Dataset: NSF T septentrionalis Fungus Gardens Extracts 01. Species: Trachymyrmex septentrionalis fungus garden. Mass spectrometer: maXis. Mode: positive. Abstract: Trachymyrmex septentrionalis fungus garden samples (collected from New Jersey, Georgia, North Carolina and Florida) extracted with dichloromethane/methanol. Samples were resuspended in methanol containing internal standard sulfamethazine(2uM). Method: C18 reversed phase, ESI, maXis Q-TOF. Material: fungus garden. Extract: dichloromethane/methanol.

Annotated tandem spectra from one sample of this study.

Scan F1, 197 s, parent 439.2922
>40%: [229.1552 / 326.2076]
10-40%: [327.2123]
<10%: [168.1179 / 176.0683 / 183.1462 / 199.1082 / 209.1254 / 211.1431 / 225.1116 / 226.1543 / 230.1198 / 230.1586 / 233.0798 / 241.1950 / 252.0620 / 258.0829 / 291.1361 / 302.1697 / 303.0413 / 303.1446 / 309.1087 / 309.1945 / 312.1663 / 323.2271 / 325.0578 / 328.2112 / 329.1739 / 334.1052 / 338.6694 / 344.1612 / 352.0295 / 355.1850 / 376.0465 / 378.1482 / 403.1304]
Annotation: Likely formula C22H38N4O5 ([M+H]+, ion C22H39N4O5+). Class: Polypeptides.
Peaks:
  326.2076 = C16H28N3O4+
  229.1552 = C11H21N2O3+
  211.1431 = C11H19N2O2+
Possible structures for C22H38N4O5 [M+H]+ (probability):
  CC(C)CC(N)C(=O)N1CCCC1C(=O)N1CCCC1C(=O)NC(CC(C)C)C(=O)O, p=0.06
  CCC(C)C(N)C(=O)N1CCCC1C(=O)N1CCCC1C(=O)NC(CC(C)C)C(=O)O (in silico), p=0.05
  CCC(C)C(N)C(=O)N1CCCC1C(=O)N1CCCC1C(=O)NC(C(=O)O)C(C)CC (in silico), p=0.04
  something else, p=0.85

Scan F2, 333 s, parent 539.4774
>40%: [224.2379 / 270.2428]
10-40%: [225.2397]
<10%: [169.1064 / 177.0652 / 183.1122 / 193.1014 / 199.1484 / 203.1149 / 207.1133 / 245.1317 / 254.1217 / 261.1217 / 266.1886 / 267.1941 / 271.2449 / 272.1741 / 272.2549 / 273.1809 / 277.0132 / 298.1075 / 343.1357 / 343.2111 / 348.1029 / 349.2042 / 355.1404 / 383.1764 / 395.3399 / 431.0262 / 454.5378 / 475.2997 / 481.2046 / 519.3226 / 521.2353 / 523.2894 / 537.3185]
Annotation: Ion formula C32H63N2O4+; adduct and structure open.
Peaks:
  270.2428 = C16H32NO2+
  224.2379 = C15H30N+
Possible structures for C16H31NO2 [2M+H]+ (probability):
  2-aminohexadec-9-enoic acid, CCCCCCC=CCCCCCCC(N)C(=O)O, p=0.19
  6-decylpiperidine-2-carboxylic acid, CCCCCCCCCCC1CCCC(C(=O)O)N1, p=0.10
  1-aminocyclopentadecane-1-carboxylic acid, NC1(C(=O)O)CCCCCCCCCCCCCC1, p=0.06
  CCCCCCCCCCCC1CCC(C(=O)O)N1 (in silico), p=0.03
  something else, p=0.62

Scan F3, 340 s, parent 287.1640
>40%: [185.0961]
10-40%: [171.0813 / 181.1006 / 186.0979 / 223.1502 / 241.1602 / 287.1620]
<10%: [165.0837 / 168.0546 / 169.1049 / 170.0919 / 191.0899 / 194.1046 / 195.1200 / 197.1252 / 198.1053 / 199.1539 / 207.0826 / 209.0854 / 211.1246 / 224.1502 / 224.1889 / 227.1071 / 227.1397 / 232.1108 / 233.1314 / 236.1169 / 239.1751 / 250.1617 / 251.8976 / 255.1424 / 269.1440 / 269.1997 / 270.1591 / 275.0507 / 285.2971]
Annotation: Ion formula C18H23O3+; adduct and structure open.
Peaks:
  287.1620 = C18H23O3+ (precursor)
  233.1314 = C18H17+ (loss of 3 H2O)
  227.1071 = C15H15O2+ (loss of C3H8O)
  185.0961 = C13H13O+
  181.1006 = C14H13+
Possible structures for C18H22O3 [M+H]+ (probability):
  Methallenestril, CCC(c1ccc2cc(OC)ccc2c1)C(C)(C)C(=O)O, p=0.12
  COc1ccc2c(c1)C13CCCC(C)(C)C1CC2OC3=O, p=0.04
  something else, p=0.84

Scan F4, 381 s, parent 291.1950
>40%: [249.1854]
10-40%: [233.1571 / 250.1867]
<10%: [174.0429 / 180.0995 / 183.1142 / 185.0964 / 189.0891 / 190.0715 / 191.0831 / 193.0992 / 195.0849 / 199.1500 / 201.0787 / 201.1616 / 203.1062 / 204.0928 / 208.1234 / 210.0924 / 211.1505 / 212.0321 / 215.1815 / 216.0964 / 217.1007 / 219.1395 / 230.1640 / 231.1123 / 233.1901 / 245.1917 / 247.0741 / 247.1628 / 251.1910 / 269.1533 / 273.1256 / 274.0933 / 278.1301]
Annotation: Ion formula C18H27O3+; adduct and structure open.
Peaks:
  249.1854 = C16H25O2+ (loss of C2H2O)
  233.1901 = C16H25O+ (loss of C2H2O2)
  203.1062 = C13H15O2+ (loss of C5H12O)
Possible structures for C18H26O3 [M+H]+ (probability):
  Inocoterone acetate, CCC1=C2CCC3(C)C(OC(C)=O)CCC3C2CCC1=O, p=0.12
  something else, p=0.88

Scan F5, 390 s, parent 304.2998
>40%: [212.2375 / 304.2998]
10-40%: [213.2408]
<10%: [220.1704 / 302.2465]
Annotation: Ion formula C21H38N+; adduct and structure open. Class: Benzene and substituted derivatives.
Peaks:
  304.2998 = C21H38N+ (precursor)
  212.2375 = C14H30N+ (loss of C7H8)

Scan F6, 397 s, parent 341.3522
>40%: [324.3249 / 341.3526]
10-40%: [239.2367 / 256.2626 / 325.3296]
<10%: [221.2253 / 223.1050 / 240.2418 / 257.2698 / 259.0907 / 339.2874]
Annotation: Likely formula C21H44N2O ([M+H]+, ion C21H45N2O+). Class: Fatty Acyls.
Peaks:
  341.3526 = C21H45N2O+ (precursor)
  324.3249 = C21H42NO+ (loss of NH3)
  256.2626 = C16H34NO+ (loss of C5H11N)
  239.2367 = C16H31O+

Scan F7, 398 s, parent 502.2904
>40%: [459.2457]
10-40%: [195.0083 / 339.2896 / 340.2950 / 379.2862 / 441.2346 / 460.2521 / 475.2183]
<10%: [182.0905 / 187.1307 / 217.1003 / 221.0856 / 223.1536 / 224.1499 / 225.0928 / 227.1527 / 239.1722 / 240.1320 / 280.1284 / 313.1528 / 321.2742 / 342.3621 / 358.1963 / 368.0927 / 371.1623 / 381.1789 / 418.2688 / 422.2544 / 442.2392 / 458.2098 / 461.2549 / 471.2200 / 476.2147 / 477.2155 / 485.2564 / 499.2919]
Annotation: Likely formula C23H46NO7P ([M+Na]+, ion C23H46NNaO7P+). Class: Glycerophospholipids.
Peaks:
  459.2457 = C21H41NaO7P+ (loss of C2H5N)
  418.2688 = C19H42NNaO5P+ (loss of C4H4O2)
  339.2896 = C21H39O3+
  313.1528 = C14H27NaO4P+
  280.1284 = C9H24NNaO5P+
  217.1003 = C17H13+

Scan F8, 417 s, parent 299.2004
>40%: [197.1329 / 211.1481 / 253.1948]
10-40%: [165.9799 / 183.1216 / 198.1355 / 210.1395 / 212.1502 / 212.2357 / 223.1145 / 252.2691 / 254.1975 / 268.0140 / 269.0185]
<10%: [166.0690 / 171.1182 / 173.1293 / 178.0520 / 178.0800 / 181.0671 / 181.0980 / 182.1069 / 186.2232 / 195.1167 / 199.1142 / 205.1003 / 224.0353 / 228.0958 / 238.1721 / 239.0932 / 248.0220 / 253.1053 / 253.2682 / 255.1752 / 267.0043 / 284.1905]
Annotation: Ion formula C20H27O2+; adduct and structure open. Class: Prenol lipids.
Peaks:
  255.1752 = C18H23O+ (loss of C2H4O)
  253.1948 = C19H25+ (loss of CH2O2)
  211.1481 = C16H19+ (loss of C4H8O2)
  210.1395 = C16H18+•
  197.1329 = C15H17+
  195.1167 = C15H15+
Possible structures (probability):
  CC(C)c1ccc2c(c1)C(O)CC1C(C)(C(=O)O)CCCC21C as [M+H-H2O]+, p=0.13
  CC(C)c1ccc2c(c1)C=CC1C(C)(C(=O)O)CCCC21C as [M+H]+, p=0.06
  something else, p=0.81

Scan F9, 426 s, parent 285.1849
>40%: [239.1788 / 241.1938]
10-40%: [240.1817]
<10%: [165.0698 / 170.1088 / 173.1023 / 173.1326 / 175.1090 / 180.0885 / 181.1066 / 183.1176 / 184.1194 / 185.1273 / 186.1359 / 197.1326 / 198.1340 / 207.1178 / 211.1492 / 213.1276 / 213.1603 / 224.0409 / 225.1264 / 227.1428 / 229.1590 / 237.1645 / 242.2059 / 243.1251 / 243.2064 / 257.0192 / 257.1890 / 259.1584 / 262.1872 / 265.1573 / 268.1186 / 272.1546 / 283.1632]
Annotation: Ion formula C19H25O2+; adduct and structure open.
Peaks:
  257.1890 = C18H25O+ (loss of CO)
  241.1938 = C18H25+ (loss of CO2)
  239.1788 = C18H23+ (loss of CH2O2)
  229.1590 = C16H21O+ (loss of C3H4O)
  197.1326 = C15H17+ (loss of C4H8O2)
  183.1176 = C14H15+

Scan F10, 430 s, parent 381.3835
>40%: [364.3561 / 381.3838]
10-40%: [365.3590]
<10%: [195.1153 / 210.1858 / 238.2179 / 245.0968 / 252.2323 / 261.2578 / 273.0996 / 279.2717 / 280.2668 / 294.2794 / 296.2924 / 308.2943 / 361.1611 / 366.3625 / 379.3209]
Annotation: Likely formula C24H48N2O ([M+H]+, ion C24H49N2O+). Class: Fatty Acyls.
Peaks:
  381.3838 = C24H49N2O+ (precursor)
  364.3561 = C24H46NO+ (loss of NH3)
  308.2943 = C20H38NO+ (loss of C4H11N)

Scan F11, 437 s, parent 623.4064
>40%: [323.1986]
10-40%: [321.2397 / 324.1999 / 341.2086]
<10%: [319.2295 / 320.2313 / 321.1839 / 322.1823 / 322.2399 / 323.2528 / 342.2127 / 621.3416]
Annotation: Ion formula C40H56NaO4+; adduct and structure open.
Peaks:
  341.2086 = C20H30NaO3+
  323.1986 = C20H28NaO2+
  321.2397 = C18H34NaO3+
  321.1839 = C22H25O2+

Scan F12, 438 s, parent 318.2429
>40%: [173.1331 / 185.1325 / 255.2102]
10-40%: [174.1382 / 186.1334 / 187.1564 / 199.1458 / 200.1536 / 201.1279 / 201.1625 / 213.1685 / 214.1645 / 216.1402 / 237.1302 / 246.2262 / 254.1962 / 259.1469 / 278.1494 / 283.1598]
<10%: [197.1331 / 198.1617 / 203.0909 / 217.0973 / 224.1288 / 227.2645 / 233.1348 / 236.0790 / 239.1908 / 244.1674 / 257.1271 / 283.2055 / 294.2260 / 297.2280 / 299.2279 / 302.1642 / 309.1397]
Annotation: Ion formula C20H32NO2+; adduct and structure open.
Peaks:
  283.2055 = C20H27O+ (loss of H2O + NH3)
  255.2102 = C19H27+ (loss of CH5NO2)
  201.1279 = C14H17O+
  185.1325 = C14H17+
  173.1331 = C13H17+
Possible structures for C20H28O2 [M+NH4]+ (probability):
  CC(C)c1ccc2c(c1)CCC1C(C)(OC=O)CCCC21C, p=0.10
  something else, p=0.90

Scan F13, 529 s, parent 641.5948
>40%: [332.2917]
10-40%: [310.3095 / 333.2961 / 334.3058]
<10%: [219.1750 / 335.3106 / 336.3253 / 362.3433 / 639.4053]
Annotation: Ion formula C40H78N2NaO2+; adduct and structure open.
Peaks:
  336.3253 = C22H42NO+
  332.2917 = C20H39NNaO+
  310.3095 = C20H40NO+

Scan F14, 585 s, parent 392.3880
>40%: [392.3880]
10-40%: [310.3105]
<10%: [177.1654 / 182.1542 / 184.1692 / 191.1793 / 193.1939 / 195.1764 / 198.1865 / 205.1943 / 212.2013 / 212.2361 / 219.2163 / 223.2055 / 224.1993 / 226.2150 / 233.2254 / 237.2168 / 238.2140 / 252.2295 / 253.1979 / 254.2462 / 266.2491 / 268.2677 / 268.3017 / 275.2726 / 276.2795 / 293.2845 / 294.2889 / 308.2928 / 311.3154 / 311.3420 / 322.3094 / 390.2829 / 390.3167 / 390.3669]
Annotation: Likely formula C26H49NO ([M+H]+, ion C26H50NO+).
Peaks:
  392.3880 = C26H50NO+ (precursor)
  322.3094 = C21H40NO+ (loss of C5H10)
  310.3105 = C20H40NO+ (loss of C6H10)
  293.2845 = C20H37O+ (loss of C6H13N)
  275.2726 = C20H35+
  233.2254 = C17H29+
  223.2055 = C15H27O+
  212.2361 = C14H30N+
  212.2013 = C13H26NO+
  205.1943 = C15H25+
  191.1793 = C14H23+
  184.1692 = C11H22NO+
  182.1542 = C11H20NO+

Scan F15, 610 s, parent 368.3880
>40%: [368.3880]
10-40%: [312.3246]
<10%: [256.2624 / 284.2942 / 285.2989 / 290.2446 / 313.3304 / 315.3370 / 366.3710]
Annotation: Ion formula C24H50NO+; adduct and structure open. Class: Fatty Acyls.
Peaks:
  368.3880 = C24H50NO+ (precursor)
  312.3246 = C20H42NO+ (loss of C4H8)
  284.2942 = C18H38NO+ (loss of C6H12)
  256.2624 = C16H34NO+

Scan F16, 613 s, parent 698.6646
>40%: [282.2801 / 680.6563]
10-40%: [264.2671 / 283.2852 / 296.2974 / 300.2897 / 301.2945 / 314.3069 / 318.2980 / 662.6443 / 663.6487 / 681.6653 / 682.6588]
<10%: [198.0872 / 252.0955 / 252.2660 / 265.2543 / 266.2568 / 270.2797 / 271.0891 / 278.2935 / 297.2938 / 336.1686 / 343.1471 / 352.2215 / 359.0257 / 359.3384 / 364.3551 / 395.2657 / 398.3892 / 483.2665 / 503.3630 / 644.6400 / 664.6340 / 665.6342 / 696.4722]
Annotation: Likely formula C43H87NO5 ([M+H]+, ion C43H88NO5+).
Peaks:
  680.6563 = C43H86NO4+ (loss of H2O)
  662.6443 = C43H84NO3+ (loss of 2 H2O)
  300.2897 = C18H38NO2+
  282.2801 = C18H36NO+
  270.2797 = C17H36NO+
  264.2671 = C18H34N+
